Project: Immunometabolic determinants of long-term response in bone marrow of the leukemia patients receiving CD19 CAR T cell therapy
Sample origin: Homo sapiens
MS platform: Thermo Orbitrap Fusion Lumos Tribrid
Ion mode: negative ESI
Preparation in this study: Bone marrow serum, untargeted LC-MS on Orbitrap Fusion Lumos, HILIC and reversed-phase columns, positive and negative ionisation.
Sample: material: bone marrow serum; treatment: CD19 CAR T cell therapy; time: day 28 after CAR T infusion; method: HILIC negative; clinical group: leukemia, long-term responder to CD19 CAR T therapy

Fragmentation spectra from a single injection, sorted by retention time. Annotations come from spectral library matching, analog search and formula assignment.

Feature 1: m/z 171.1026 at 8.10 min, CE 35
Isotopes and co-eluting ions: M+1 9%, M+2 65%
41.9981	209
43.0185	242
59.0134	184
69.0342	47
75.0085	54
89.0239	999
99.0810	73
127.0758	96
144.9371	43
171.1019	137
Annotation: The ion is C9H15O3-. Estimated probability 1.00.
Fragment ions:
43.0185: C2H3O-
59.0134: C2H3O2-
69.0342: C4H5O-
75.0085: C2H3O3- (loss of C7H12)
89.0239: C3H5O3- (loss of C6H10)
99.0810: C6H11O- (loss of C3H4O2)
127.0758: C7H11O2- (loss of C2H4O)
171.1019: precursor

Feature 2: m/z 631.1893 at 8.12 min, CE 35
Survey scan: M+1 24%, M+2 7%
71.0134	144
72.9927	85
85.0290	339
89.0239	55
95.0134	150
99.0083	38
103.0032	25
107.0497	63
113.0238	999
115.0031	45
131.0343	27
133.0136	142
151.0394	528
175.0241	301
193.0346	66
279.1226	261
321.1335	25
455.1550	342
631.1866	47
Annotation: The ion is C27H35O17-. Estimated probability 0.96.
Fragment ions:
71.0134: C3H3O2-
72.9927: C2HO3-
85.0290: C4H5O2-
89.0239: C3H5O3-
95.0134: C5H3O2-
107.0497: C7H7O-
113.0238: C5H5O3-
115.0031: C4H3O4-
133.0136: C4H5O5-
151.0394: C8H7O3-
175.0241: C6H7O6-
193.0346: C6H9O7-
279.1226: C15H19O5-
455.1550: C21H27O11-
631.1866: precursor

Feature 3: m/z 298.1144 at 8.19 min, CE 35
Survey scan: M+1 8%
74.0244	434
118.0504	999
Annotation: The ion is C10H20NO9-. Estimated probability 0.99.
Fragment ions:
74.0244: C2H4NO2-
118.0504: C4H8NO3-

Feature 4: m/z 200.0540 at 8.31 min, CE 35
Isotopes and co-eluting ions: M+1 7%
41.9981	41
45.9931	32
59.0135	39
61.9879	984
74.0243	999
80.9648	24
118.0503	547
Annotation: The ion is C6H11NNaO5-. Another ion of the same compound would help confirm this. Estimated probability 0.93.
Fragment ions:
41.9981: CNO-
74.0243: C2H4NO2-
118.0503: C4H8NO3- (loss of C2H3NaO2)

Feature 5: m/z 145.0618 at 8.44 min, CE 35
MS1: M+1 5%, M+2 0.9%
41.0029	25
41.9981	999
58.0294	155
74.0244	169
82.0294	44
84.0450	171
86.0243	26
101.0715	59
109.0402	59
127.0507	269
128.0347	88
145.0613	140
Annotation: [M-H]-, C5H10N2O3, N=C(O)CCC(N)C(=O)O, Glutamine [level 2]. Compound class: Organic acids and derivatives > Carboxylic acids and derivatives.
Fragment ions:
41.9981: CNO-
58.0294: C2H4NO- (loss of C3H5NO2)
74.0244: C2H4NO2- glycinate
82.0294: C4H4NO- (loss of CH5NO2)
84.0450: C4H6NO- (loss of CH3NO2)
86.0243: C3H4NO2- (loss of C2H5NO)
101.0715: C4H9N2O- (loss of CO2)
109.0402: C5H5N2O- (loss of 2 H2O)
127.0507: C5H7N2O2- (loss of H2O)
128.0347: C5H6NO3- (loss of NH3)
145.0613: precursor

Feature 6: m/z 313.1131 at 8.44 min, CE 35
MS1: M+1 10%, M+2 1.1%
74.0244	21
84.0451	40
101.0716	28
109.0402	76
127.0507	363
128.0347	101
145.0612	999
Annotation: The ion is C10H18N4NaO6-. Another ion of the same compound would help confirm this. Estimated probability 0.96.
Fragment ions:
84.0451: C4H6NO-
109.0402: C5H5N2O-
127.0507: C5H7N2O2-
128.0347: C5H6NO3-
145.0612: C5H9N2O3-

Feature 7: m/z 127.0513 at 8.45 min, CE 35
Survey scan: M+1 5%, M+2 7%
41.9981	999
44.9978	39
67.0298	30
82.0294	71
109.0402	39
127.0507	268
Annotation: The ion is C5H7N2O2-. Estimated probability 0.99.
Fragment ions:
41.9981: CNO- (loss of C4H7NO)
82.0294: C4H4NO- (loss of CH3NO)
127.0507: precursor

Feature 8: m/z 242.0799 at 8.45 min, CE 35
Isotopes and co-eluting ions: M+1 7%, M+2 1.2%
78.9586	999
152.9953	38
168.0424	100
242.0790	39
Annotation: The ion is C7H17NO6P-. Estimated probability 1.00.
Fragment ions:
78.9586: O3P-
168.0424: C4H11NO4P- (loss of C3H6O2)
242.0790: precursor

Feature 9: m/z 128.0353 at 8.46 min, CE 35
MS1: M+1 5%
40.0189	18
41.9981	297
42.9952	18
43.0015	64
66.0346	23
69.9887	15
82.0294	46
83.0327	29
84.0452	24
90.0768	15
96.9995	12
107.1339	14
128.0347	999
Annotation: The ion is C5H6NO3-. Likely class: Carboxylic acids and derivatives. Estimated probability 1.00.
Fragment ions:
40.0189: C2H2N- (loss of C3H4O3)
41.9981: CNO- (loss of C4H6O2)
66.0346: C4H4N- (loss of CH2O3)
82.0294: C4H4NO- (loss of CH2O2)
84.0452: C4H6NO- (loss of CO2)
128.0347: precursor

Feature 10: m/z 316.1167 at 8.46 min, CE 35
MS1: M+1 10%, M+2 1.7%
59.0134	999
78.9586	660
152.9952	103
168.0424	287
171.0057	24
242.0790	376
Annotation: Glycero-3-phosphocholine, C[N+](C)(C)CCOP(=O)([O-])OCC(O)CO; C8H20NO6P, [M+CH3COO]-. No standard was run. Likely class: Glycerophospholipids. Estimated probability 0.99.
Fragment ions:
59.0134: C2H3O2-
78.9586: O3P- metaphosphate
152.9952: C3H6O5P- glycerophosphate minus water
168.0424: C4H11NO4P-
242.0790: C7H17NO6P- from *[N+](C)(C)CCOP(=O)([O-])OCC(O)CO
Possible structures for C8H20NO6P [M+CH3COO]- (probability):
0.99 Glycero-3-phosphocholine, C[N+](C)(C)CCOP(=O)([O-])OCC(O)CO
0.01 not listed

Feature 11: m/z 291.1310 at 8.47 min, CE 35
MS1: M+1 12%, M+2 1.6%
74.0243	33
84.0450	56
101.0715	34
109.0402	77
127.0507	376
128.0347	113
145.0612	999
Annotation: The ion is C10H19N4O6-. Likely class: Carboxylic acids and derivatives. Estimated probability 1.00.
Fragment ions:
84.0450: C4H6NO-
109.0402: C5H5N2O-
127.0507: C5H7N2O2-
128.0347: C5H6NO3-
145.0612: C5H9N2O3-

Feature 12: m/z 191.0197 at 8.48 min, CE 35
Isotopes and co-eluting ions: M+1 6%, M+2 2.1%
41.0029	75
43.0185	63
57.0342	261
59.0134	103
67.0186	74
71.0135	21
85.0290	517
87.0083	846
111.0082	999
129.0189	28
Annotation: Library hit: Citric acid; C6H8O7; [M-H]-; O=C(O)CC(O)(CC(=O)O)C(=O)O. No standard was run, so an isomer is possible. Compound class: Organic acids and derivatives > Carboxylic acids and derivatives.
Fragment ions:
41.0029: C2HO-
43.0185: C2H3O-
57.0342: C3H5O-
59.0134: C2H3O2- acetate or sugar cross-ring ion
67.0186: C4H3O-
85.0290: C4H5O2-
87.0083: C3H3O3-
111.0082: C5H3O3- (loss of CH4O4)
129.0189: C5H5O4- (loss of CH2O3)

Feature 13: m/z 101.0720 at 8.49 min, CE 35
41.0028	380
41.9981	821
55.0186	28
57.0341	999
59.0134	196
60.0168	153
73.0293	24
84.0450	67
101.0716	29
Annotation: Likely formula C4H10N2O ([M-H]-, ion C4H9N2O-). Estimated probability 0.97.
Fragment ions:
41.0028: C2HO- (loss of C2H8N2)
41.9981: CNO- (loss of C3H9N)
57.0341: C3H5O- (loss of CH4N2)
84.0450: C4H6NO- (loss of NH3)
101.0716: precursor

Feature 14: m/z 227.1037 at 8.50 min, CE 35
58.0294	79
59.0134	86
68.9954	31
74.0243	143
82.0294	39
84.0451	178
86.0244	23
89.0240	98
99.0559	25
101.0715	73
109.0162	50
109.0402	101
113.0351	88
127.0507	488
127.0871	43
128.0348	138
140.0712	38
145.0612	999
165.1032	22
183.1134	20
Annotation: Likely formula C10H16N2O4 ([M-H]-, ion C10H15N2O4-). Likely class: Carboxylic acids and derivatives. Estimated probability 0.99.
Fragment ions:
58.0294: C2H4NO-
59.0134: C2H3O2-
74.0243: C2H4NO2-
84.0451: C4H6NO-
89.0240: C3H5O3-
101.0715: C4H9N2O-
109.0402: C5H5N2O-
113.0351: C4H5N2O2-
127.0507: C5H7N2O2-
127.0871: C6H11N2O-
128.0348: C5H6NO3- (loss of C5H9NO)
145.0612: C5H9N2O3- (loss of C5H6O)
Possible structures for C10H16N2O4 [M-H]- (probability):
0.09 5-amino-5-oxo-2-(pent-2-enoylamino)pentanoic acid, CCC=CC(=O)NC(CCC(N)=O)C(=O)O (in silico)
0.07 5-amino-2-(3-methylbut-2-enoylamino)-5-oxopentanoic acid, CC(C)=CC(=O)NC(CCC(N)=O)C(=O)O (in silico)
0.84 not listed

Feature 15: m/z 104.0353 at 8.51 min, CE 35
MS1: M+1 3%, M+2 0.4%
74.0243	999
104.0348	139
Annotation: SERINE, NC(CO)C(=O)O; C3H7NO3, [M-H]-. No standard was run. Likely class: Carboxylic acids and derivatives. Estimated probability 0.91.
Fragment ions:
74.0243: C2H4NO2- glycinate
104.0348: precursor
Possible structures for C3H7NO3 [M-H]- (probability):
0.91 SERINE, NC(CO)C(=O)O
0.09 not listed

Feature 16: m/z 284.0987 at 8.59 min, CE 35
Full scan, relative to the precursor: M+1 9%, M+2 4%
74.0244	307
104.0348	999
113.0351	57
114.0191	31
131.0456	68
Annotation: Ion C9H18NO9-; neutral C8H17NO7, RDBE 1; structure open.
Fragment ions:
74.0244: C2H4NO2-
104.0348: C3H6NO3-

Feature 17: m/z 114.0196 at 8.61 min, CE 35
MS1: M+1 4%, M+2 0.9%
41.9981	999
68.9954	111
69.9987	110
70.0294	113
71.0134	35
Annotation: The ion is C4H4NO3-. Estimated probability 0.99.
Fragment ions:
41.9981: CNO- (loss of C3H4O2)
70.0294: C3H4NO- (loss of CO2)

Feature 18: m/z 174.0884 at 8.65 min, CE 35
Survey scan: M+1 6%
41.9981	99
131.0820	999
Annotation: The ion is C6H12N3O3-. Likely class: Carboxylic acids and derivatives. Estimated probability 1.00.
Fragment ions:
41.9981: CNO-
131.0820: C5H11N2O2- (loss of HNCO)

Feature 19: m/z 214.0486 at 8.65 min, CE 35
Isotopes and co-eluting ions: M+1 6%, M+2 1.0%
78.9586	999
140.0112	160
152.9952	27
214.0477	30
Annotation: The ion is C5H13NO6P-. Likely class: Glycerophospholipids. Estimated probability 1.00.
Fragment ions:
78.9586: O3P-
140.0112: C2H7NO4P- (loss of C3H6O2)
214.0477: precursor

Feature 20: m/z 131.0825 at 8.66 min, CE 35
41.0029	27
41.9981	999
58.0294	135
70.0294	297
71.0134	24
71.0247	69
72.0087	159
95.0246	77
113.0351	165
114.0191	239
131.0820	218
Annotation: The ion is C5H11N2O2-. Estimated probability 0.99.
Fragment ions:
41.9981: CNO- (loss of C4H11NO)
58.0294: C2H4NO- (loss of C3H7NO)
70.0294: C3H4NO- (loss of C2H7NO)
71.0247: C2H3N2O- (loss of C3H8O)
72.0087: C2H2NO2- (loss of C3H9N)
131.0820: precursor

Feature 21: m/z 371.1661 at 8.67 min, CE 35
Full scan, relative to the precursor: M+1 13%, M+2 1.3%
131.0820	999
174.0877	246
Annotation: The ion is C12H24N6NaO6-. Another ion of the same compound would help confirm this. Estimated probability 0.98.
Fragment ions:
131.0820: C5H11N2O2-
174.0877: C6H12N3O3-

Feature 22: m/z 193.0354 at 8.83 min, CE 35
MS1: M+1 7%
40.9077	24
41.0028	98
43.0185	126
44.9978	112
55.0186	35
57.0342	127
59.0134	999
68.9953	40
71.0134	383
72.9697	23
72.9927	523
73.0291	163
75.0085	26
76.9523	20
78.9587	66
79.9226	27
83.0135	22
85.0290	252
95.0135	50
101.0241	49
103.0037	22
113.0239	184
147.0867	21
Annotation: The ion is C6H9O7-. Likely class: Organooxygen compounds. Estimated probability 1.00.
Fragment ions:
41.0028: C2HO-
43.0185: C2H3O-
44.9978: CHO2-
57.0342: C3H5O-
59.0134: C2H3O2-
71.0134: C3H3O2-
72.9927: C2HO3-
73.0291: C3H5O2-
85.0290: C4H5O2-
95.0135: C5H3O2- (loss of CH6O5)
101.0241: C4H5O3- (loss of C2H4O4)
113.0239: C5H5O3- (loss of CH4O4)
